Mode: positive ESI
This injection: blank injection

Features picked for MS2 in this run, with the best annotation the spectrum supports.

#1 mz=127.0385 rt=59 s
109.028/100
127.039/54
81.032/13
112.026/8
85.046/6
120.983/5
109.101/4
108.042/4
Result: Ion formula C6H7O3+; adduct and structure open.
Fragment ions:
  m/z 109.028 C6H5O2+ (loss of H2O)
  m/z 127.039 precursor

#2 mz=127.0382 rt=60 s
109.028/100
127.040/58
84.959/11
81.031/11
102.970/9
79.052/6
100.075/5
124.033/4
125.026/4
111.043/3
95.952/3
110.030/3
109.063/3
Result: Ion formula C6H7O3+; adduct and structure open.
Fragment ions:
  m/z 109.028 C6H5O2+ (loss of H2O)
  m/z 127.040 precursor

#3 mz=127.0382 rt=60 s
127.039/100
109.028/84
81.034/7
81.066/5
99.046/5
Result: Ion formula C6H7O3+; adduct and structure open.
Fragment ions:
  m/z 81.034 C5H5O+ (loss of CH2O2)
  m/z 109.028 C6H5O2+ (loss of H2O)
  m/z 127.039 precursor

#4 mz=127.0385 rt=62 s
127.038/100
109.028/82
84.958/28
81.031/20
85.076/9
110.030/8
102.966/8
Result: Ion formula C6H7O3+; adduct and structure open.
Fragment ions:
  m/z 109.028 C6H5O2+ (loss of H2O)
  m/z 127.038 precursor

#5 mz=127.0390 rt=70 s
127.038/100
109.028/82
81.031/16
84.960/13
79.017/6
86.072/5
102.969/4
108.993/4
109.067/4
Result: Ion formula C6H7O3+; adduct and structure open.
Fragment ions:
  m/z 79.017 C5H3O+ (loss of CH4O2)
  m/z 109.028 C6H5O2+ (loss of H2O)
  m/z 127.038 precursor

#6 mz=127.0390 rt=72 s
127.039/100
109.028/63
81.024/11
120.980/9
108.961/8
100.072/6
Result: Ion formula C6H7O3+; adduct and structure open.
Fragment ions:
  m/z 109.028 C6H5O2+ (loss of H2O)
  m/z 127.039 precursor

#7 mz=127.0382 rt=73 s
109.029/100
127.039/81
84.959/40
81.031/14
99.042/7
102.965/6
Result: Ion formula C6H7O3+; adduct and structure open.
Fragment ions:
  m/z 109.029 C6H5O2+ (loss of H2O)
  m/z 127.039 precursor

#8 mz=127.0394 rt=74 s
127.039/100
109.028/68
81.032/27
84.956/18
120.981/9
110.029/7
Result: Ion formula C6H7O3+; adduct and structure open.
Fragment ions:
  m/z 109.028 C6H5O2+ (loss of H2O)
  m/z 127.039 precursor

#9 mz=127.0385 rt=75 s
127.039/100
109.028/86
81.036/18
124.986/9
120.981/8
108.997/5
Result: Ion formula C6H7O3+; adduct and structure open.
Fragment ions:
  m/z 109.028 C6H5O2+ (loss of H2O)
  m/z 127.039 precursor

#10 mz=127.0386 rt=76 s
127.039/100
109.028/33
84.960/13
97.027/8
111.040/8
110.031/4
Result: Ion formula C6H7O3+; adduct and structure open.
Fragment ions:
  m/z 109.028 C6H5O2+ (loss of H2O)
  m/z 127.039 precursor

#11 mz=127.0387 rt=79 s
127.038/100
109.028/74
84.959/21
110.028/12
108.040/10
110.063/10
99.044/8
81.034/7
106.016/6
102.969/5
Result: Ion formula C6H7O3+; adduct and structure open.
Fragment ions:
  m/z 81.034 C5H5O+ (loss of CH2O2)
  m/z 99.044 C5H7O2+ (loss of CO)
  m/z 109.028 C6H5O2+ (loss of H2O)
  m/z 127.038 precursor

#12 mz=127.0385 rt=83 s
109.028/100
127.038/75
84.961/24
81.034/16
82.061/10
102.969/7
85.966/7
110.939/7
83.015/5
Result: Ion formula C6H7O3+; adduct and structure open.
Fragment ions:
  m/z 81.034 C5H5O+ (loss of CH2O2)
  m/z 109.028 C6H5O2+ (loss of H2O)
  m/z 127.038 precursor

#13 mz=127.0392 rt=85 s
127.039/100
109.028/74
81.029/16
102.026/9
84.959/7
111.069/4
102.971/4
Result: Ion formula C6H7O3+; adduct and structure open.
Fragment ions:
  m/z 109.028 C6H5O2+ (loss of H2O)
  m/z 127.039 precursor

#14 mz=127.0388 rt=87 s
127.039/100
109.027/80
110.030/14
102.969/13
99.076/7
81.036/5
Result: Ion formula C6H7O3+; adduct and structure open.
Fragment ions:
  m/z 109.027 C6H5O2+ (loss of H2O)
  m/z 127.039 precursor

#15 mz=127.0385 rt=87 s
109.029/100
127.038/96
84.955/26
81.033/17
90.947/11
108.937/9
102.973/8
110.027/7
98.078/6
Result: Ion formula C6H7O3+; adduct and structure open.
Fragment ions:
  m/z 81.033 C5H5O+ (loss of CH2O2)
  m/z 109.029 C6H5O2+ (loss of H2O)
  m/z 127.038 precursor

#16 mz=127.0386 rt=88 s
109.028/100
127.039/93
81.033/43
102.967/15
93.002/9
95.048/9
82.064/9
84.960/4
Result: Ion formula C6H7O3+; adduct and structure open.
Fragment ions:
  m/z 81.033 C5H5O+ (loss of CH2O2)
  m/z 109.028 C6H5O2+ (loss of H2O)
  m/z 127.039 precursor

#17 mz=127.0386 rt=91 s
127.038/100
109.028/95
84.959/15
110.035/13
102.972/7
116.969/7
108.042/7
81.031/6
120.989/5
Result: Ion formula C6H7O3+; adduct and structure open.
Fragment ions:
  m/z 109.028 C6H5O2+ (loss of H2O)
  m/z 127.038 precursor

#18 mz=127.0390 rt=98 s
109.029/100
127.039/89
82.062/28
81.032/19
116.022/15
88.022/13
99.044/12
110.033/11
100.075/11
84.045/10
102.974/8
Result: Ion formula C6H7O3+; adduct and structure open.
Fragment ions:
  m/z 99.044 C5H7O2+ (loss of CO)
  m/z 109.029 C6H5O2+ (loss of H2O)
  m/z 127.039 precursor

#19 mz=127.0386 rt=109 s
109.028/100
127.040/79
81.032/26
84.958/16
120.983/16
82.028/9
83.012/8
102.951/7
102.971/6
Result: Ion formula C6H7O3+; adduct and structure open.
Fragment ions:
  m/z 83.012 C4H3O2+ (loss of C2H4O)
  m/z 109.028 C6H5O2+ (loss of H2O)
  m/z 127.040 precursor

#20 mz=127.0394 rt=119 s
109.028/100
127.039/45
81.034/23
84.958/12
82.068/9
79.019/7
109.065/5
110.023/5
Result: Ion formula C6H7O3+; adduct and structure open.
Fragment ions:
  m/z 81.034 C5H5O+ (loss of CH2O2)
  m/z 109.028 C6H5O2+ (loss of H2O)
  m/z 127.039 precursor

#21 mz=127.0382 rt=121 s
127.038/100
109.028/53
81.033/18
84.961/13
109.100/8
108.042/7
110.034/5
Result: Ion formula C6H7O3+; adduct and structure open.
Fragment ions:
  m/z 81.033 C5H5O+ (loss of CH2O2)
  m/z 109.028 C6H5O2+ (loss of H2O)
  m/z 127.038 precursor

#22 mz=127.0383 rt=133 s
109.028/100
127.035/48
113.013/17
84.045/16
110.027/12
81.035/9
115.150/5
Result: Ion formula C6H7O3+; adduct and structure open.
Fragment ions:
  m/z 109.028 C6H5O2+ (loss of H2O)
